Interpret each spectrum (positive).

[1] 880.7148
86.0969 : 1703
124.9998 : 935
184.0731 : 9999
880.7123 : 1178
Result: Lipid: PC O-44:4 (C52H98NO7P, [M+H]+). Elutes at 16.7 min.
Peak assignments: 86.0969: C5H12N+; 124.9998: C2H6O4P+; 184.0731: C5H15NO4P+; 880.7123: precursor

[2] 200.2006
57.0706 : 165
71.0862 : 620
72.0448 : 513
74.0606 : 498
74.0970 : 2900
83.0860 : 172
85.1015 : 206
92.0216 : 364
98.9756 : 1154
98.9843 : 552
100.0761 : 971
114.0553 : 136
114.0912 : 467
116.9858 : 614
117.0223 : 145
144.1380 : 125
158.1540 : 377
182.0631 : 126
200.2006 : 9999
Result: Likely formula C12H25NO ([M+H]+, ion C12H26NO+). Elutes at 16.7 min.
Peak assignments: 57.0706: C4H9+; 71.0862: C5H11+; 72.0448: C3H6NO+; 74.0606: C3H8NO+; 74.0970: C4H12N+; 83.0860: C6H11+; 85.1015: C6H13+; 100.0761: C5H10NO+; 114.0912: C6H12NO+ (loss of C6H14); 144.1380: C8H18NO+ (loss of C4H8); 158.1540: C9H20NO+ (loss of C3H6); 200.2006: precursor

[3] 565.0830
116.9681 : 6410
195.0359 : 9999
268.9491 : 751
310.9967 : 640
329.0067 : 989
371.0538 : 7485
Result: No annotation. Elutes at 16.8 min.

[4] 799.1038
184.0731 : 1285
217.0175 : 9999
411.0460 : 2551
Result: Unassigned. Elutes at 16.8 min.

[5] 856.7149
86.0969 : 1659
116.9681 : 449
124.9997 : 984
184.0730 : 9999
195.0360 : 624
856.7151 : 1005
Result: ether phosphatidylcholine; PC O-42:2; C50H98NO7P; [M+H]+. Elutes at 16.8 min.
Peak assignments: 86.0969: C5H12N+; 124.9997: C2H6O4P+; 184.0730: C5H15NO4P+; 856.7151: precursor

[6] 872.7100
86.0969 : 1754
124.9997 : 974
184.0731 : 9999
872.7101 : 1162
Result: Fragments are those of a phosphatidylcholine. Mass fits PC 42:1, C50H98NO8P, as [M+H]+. Sum composition; the individual chains are not resolved. Elutes at 16.9 min.
Peak assignments: 86.0969: C5H12N+; 124.9997: C2H6O4P+; 184.0731: C5H15NO4P+; 872.7101: precursor

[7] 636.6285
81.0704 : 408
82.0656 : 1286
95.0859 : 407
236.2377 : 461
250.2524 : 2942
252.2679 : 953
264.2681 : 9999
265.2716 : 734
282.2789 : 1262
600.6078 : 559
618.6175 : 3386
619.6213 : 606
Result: Level 3: Cer 18:1;O2/23:0 | C41H81NO3 | [M+H]+. Elutes at 16.9 min.
Peak assignments: 81.0704: C6H9+; 82.0656: C5H8N+; 95.0859: C7H11+; 236.2377: C16H30N+; 282.2789: C18H36NO+; 600.6078: C41H78NO+ (loss of 2 H2O)

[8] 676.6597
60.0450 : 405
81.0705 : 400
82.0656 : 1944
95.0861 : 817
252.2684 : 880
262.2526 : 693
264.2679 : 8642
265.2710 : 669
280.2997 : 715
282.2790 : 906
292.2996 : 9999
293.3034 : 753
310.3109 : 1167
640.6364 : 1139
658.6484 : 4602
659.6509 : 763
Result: Fragments are those of a ceramide. Mass fits Cer 44:2;O2, C44H85NO3, as [M+H]+. Elutes at 17.1 min.
Peak assignments: 60.0450: C2H6NO+; 81.0705: C6H9+; 82.0656: C5H8N+; 95.0861: C7H11+; 252.2684: C17H34N+; 262.2526: C18H32N+; 280.2997: C19H38N+; 282.2790: C18H36NO+; 292.2996: C20H38N+; 310.3109: C20H40NO+

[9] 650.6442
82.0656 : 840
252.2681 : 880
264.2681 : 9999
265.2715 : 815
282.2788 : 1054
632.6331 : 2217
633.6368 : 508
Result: Fragments are those of a ceramide. Mass fits Cer 18:1;O2/24:0, C42H83NO3, as [M+H]+. Double-bond positions are not determined. Elutes at 17.1 min.
Peak assignments: 82.0656: C5H8N+; 282.2788: C18H36NO+

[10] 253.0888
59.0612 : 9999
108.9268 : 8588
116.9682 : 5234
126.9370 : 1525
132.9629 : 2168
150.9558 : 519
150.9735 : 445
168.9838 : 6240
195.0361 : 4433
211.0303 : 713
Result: Unassigned. Elutes at 17.2 min.

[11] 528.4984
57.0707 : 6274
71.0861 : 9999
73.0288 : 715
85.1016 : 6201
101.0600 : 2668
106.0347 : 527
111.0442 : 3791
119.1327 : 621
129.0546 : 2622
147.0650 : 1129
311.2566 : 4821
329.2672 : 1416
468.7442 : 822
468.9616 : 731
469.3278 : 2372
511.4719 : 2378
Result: Likely formula C32H62O4 ([M+NH4]+, ion C32H66NO4+). Likely class: Fatty Acyls. Elutes at 17.3 min.
Peak assignments: 57.0707: C4H9+; 71.0861: C5H11+; 73.0288: C3H5O2+; 85.1016: C6H13+; 101.0600: C5H9O2+; 111.0442: C6H7O2+; 129.0546: C6H9O3+; 147.0650: C6H11O4+; 511.4719: C32H63O4+ (loss of NH3)
Ranked candidates for C32H62O4 [M+NH4]+: bis(11-methyldodecyl) hexanedioate, CC(C)CCCCCCCCCCOC(=O)CCCCC(=O)OCCCCCCCCCCC(C)C 0.23; ditridecyl hexanedioate, CCCCCCCCCCCCCOC(=O)CCCCC(=O)OCCCCCCCCCCCCC 0.06; bis(3-butylnonyl) hexanedioate, CCCCCCC(CCCC)CCOC(=O)CCCCC(=O)OCCC(CCCC)CCCCCC 0.05; none of these 0.66

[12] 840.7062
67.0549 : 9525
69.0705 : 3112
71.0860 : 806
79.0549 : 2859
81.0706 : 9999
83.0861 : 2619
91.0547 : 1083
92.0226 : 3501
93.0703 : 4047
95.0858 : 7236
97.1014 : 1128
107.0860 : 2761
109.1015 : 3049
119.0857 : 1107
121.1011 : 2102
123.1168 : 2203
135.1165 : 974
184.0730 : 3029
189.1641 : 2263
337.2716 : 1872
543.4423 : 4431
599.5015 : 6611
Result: [M+NH4]+ of TG 50:6, C53H90O6 (rule-based lipid annotation). Only the total of carbons and double bonds is known. Elutes at 17.4 min.
Peak assignments: 67.0549: C5H7+; 69.0705: C5H9+; 71.0860: C5H11+; 79.0549: C6H7+; 81.0706: C6H9+; 83.0861: C6H11+; 91.0547: C7H7+; 93.0703: C7H9+; 95.0858: C7H11+; 97.1014: C7H13+; 107.0860: C8H11+; 109.1015: C8H13+; 119.0857: C9H11+; 121.1011: C9H13+; 123.1168: C9H15+; 135.1165: C10H15+; 189.1641: C14H21+; 543.4423: C35H59O4+

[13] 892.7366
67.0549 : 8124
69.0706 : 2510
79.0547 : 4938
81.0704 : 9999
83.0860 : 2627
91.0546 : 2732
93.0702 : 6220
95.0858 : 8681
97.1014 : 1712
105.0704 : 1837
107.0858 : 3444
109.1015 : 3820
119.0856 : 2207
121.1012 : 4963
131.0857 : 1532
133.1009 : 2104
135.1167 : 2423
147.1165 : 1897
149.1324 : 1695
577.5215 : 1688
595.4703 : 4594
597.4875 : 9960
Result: [M+NH4]+ of TG 54:8, C57H94O6 (rule-based lipid annotation). Elutes at 17.4 min.
Peak assignments: 67.0549: C5H7+; 69.0706: C5H9+; 79.0547: C6H7+; 81.0704: C6H9+; 83.0860: C6H11+; 91.0546: C7H7+; 93.0702: C7H9+; 95.0858: C7H11+; 97.1014: C7H13+; 105.0704: C8H9+; 107.0858: C8H11+; 109.1015: C8H13+; 119.0856: C9H11+; 121.1012: C9H13+; 131.0857: C10H11+; 133.1009: C10H13+; 135.1167: C10H15+; 147.1165: C11H15+; 149.1324: C11H17+; 577.5215: C37H69O4+; 597.4875: C39H65O4+

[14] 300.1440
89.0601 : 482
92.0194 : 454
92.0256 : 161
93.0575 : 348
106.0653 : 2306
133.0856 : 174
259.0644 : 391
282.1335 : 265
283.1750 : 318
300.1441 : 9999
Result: Best formula C14H21NO6 as [M+H]+; not identified further. Elutes at 17.4 min.
Peak assignments: 89.0601: C4H9O2+; 93.0575: C6H7N+•; 106.0653: C7H8N+; 133.0856: C6H13O3+; 282.1335: C14H20NO5+ (loss of H2O); 300.1441: precursor

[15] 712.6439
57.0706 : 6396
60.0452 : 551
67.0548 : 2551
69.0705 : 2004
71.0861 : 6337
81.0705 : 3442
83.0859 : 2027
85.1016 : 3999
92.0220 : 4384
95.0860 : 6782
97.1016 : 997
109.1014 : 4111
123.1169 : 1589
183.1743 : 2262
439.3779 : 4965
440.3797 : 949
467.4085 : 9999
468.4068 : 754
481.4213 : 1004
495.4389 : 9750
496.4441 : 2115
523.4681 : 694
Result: triacylglycerol; TG 40:0; C43H82O6; [M+NH4]+. Elutes at 17.5 min.
Peak assignments: 57.0706: C4H9+; 60.0452: C2H6NO+; 67.0548: C5H7+; 69.0705: C5H9+; 71.0861: C5H11+; 81.0705: C6H9+; 83.0859: C6H11+; 85.1016: C6H13+; 95.0860: C7H11+; 97.1016: C7H13+; 109.1014: C8H13+; 123.1169: C9H15+; 183.1743: C12H23O+; 439.3779: C27H51O4+; 468.4068: C28H54NO4+

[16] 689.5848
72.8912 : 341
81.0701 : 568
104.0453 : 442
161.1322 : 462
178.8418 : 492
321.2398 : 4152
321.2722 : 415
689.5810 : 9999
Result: Not annotated. Elutes at 17.5 min.

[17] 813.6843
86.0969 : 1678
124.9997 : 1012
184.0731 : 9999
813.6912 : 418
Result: Fragments are those of a sphingomyelin. Mass fits SM 42:2;O2, C47H93N2O6P, as [M+H]+. Elutes at 17.5 min.
Peak assignments: 86.0969: C5H12N+; 124.9997: C2H6O4P+; 184.0731: C5H15NO4P+; 813.6912: precursor

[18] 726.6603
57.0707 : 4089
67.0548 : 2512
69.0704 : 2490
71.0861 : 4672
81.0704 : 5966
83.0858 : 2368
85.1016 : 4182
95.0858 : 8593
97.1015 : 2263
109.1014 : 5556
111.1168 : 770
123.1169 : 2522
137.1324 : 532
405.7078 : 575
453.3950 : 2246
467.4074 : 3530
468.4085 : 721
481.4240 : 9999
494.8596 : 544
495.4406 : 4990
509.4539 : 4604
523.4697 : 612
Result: [M+NH4]+ of TG 41:0, C44H84O6 (rule-based lipid annotation). Elutes at 17.6 min.
Peak assignments: 57.0707: C4H9+; 67.0548: C5H7+; 69.0704: C5H9+; 71.0861: C5H11+; 81.0704: C6H9+; 83.0858: C6H11+; 85.1016: C6H13+; 95.0858: C7H11+; 97.1015: C7H13+; 109.1014: C8H13+; 111.1168: C8H15+; 123.1169: C9H15+; 137.1324: C10H17+; 453.3950: C28H53O4+; 495.4406: C31H59O4+

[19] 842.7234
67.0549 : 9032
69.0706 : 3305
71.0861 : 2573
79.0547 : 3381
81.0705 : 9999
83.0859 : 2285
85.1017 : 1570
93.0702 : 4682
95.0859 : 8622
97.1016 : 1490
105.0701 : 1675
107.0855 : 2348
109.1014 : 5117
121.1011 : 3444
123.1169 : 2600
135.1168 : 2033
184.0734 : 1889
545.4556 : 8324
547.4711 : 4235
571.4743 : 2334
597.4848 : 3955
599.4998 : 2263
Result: Lipid: TG 50:5 (C53H92O6, [M+NH4]+). Elutes at 17.6 min.
Peak assignments: 67.0549: C5H7+; 69.0706: C5H9+; 71.0861: C5H11+; 79.0547: C6H7+; 81.0705: C6H9+; 83.0859: C6H11+; 85.1017: C6H13+; 93.0702: C7H9+; 95.0859: C7H11+; 97.1016: C7H13+; 105.0701: C8H9+; 107.0855: C8H11+; 109.1014: C8H13+; 121.1011: C9H13+; 123.1169: C9H15+; 135.1168: C10H15+; 571.4743: C37H63O4+

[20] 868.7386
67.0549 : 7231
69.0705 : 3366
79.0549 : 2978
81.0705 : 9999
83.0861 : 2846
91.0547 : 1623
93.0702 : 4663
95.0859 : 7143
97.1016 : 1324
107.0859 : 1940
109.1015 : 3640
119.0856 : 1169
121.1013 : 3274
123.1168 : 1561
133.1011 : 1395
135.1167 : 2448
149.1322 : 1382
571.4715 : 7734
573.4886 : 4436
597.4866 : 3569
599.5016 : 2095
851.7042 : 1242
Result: [M+NH4]+ of TG 52:6, C55H94O6 (rule-based lipid annotation). Only the total of carbons and double bonds is known. Elutes at 17.6 min.
Peak assignments: 67.0549: C5H7+; 69.0705: C5H9+; 79.0549: C6H7+; 81.0705: C6H9+; 83.0861: C6H11+; 91.0547: C7H7+; 93.0702: C7H9+; 95.0859: C7H11+; 97.1016: C7H13+; 107.0859: C8H11+; 109.1015: C8H13+; 119.0856: C9H11+; 121.1013: C9H13+; 123.1168: C9H15+; 133.1011: C10H13+; 135.1167: C10H15+; 149.1322: C11H17+; 571.4715: C37H63O4+; 573.4886: C37H65O4+

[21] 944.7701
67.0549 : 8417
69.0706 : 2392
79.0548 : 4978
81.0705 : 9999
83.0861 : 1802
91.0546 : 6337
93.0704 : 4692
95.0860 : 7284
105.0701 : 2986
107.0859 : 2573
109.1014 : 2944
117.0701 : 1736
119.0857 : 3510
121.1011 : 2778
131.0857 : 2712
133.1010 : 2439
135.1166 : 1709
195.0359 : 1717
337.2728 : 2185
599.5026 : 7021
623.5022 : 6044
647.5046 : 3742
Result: Level 3: TG 58:10 | C61H98O6 | [M+NH4]+. Elutes at 17.7 min.
Peak assignments: 67.0549: C5H7+; 69.0706: C5H9+; 79.0548: C6H7+; 81.0705: C6H9+; 83.0861: C6H11+; 91.0546: C7H7+; 93.0704: C7H9+; 95.0860: C7H11+; 105.0701: C8H9+; 107.0859: C8H11+; 109.1014: C8H13+; 117.0701: C9H9+; 119.0857: C9H11+; 121.1011: C9H13+; 131.0857: C10H11+; 133.1010: C10H13+; 135.1166: C10H15+; 647.5046: C43H67O4+

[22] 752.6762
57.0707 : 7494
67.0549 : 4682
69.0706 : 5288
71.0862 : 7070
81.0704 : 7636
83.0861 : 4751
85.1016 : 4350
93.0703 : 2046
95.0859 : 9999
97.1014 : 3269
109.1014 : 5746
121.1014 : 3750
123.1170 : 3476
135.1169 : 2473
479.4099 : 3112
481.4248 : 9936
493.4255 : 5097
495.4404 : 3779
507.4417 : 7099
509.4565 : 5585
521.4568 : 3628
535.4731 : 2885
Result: triacylglycerol; TG 43:1; C46H86O6; [M+NH4]+. Elutes at 17.7 min.
Peak assignments: 57.0707: C4H9+; 67.0549: C5H7+; 69.0706: C5H9+; 71.0862: C5H11+; 81.0704: C6H9+; 83.0861: C6H11+; 85.1016: C6H13+; 93.0703: C7H9+; 95.0859: C7H11+; 97.1014: C7H13+; 109.1014: C8H13+; 121.1014: C9H13+; 123.1170: C9H15+; 135.1169: C10H15+; 479.4099: C30H55O4+; 481.4248: C30H57O4+; 493.4255: C31H57O4+; 495.4404: C31H59O4+; 507.4417: C32H59O4+; 509.4565: C32H61O4+; 521.4568: C33H61O4+; 535.4731: C34H63O4+

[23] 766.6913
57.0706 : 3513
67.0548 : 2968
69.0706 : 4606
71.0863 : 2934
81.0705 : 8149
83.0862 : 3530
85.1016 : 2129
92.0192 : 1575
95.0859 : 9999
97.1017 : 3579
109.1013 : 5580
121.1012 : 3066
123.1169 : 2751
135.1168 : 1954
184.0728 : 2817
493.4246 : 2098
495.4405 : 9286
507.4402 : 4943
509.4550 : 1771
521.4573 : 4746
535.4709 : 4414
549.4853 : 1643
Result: Level 3: TG 44:1 | C47H88O6 | [M+NH4]+. Elutes at 17.8 min.
Peak assignments: 57.0706: C4H9+; 67.0548: C5H7+; 69.0706: C5H9+; 71.0863: C5H11+; 81.0705: C6H9+; 83.0862: C6H11+; 85.1016: C6H13+; 95.0859: C7H11+; 97.1017: C7H13+; 109.1013: C8H13+; 121.1012: C9H13+; 123.1169: C9H15+; 135.1168: C10H15+; 495.4405: C31H59O4+; 521.4573: C33H61O4+

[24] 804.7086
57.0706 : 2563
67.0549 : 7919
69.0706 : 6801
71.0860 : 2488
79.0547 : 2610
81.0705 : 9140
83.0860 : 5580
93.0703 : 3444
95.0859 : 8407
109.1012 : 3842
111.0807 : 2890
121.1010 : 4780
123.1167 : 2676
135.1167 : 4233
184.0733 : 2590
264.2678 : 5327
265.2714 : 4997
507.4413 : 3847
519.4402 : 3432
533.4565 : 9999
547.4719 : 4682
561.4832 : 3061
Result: [M+NH4]+ of TG 47:3, C50H90O6 (rule-based lipid annotation). Sum composition; the individual chains are not resolved. Elutes at 17.8 min.
Peak assignments: 57.0706: C4H9+; 67.0549: C5H7+; 69.0706: C5H9+; 71.0860: C5H11+; 79.0547: C6H7+; 81.0705: C6H9+; 83.0860: C6H11+; 93.0703: C7H9+; 95.0859: C7H11+; 109.1012: C8H13+; 111.0807: C7H11O+; 121.1010: C9H13+; 123.1167: C9H15+; 135.1167: C10H15+; 507.4413: C32H59O4+; 519.4402: C33H59O4+; 533.4565: C34H61O4+; 547.4719: C35H63O4+

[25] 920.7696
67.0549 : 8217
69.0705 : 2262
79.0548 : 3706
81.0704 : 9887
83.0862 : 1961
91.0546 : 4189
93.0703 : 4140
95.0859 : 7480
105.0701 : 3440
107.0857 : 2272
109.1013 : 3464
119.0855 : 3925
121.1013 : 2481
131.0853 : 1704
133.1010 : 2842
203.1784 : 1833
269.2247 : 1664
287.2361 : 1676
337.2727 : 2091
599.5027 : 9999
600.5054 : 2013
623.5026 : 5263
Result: triacylglycerol; TG 56:8; C59H98O6; [M+NH4]+. Elutes at 17.8 min.
Peak assignments: 67.0549: C5H7+; 69.0705: C5H9+; 79.0548: C6H7+; 81.0704: C6H9+; 83.0862: C6H11+; 91.0546: C7H7+; 93.0703: C7H9+; 95.0859: C7H11+; 105.0701: C8H9+; 107.0857: C8H11+; 109.1013: C8H13+; 119.0855: C9H11+; 121.1013: C9H13+; 131.0853: C10H11+; 133.1010: C10H13+

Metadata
Instrument: Q-Exactive MS
Study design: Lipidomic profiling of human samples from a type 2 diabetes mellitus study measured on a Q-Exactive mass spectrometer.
Sample metadata: run type: pooled QC
Title: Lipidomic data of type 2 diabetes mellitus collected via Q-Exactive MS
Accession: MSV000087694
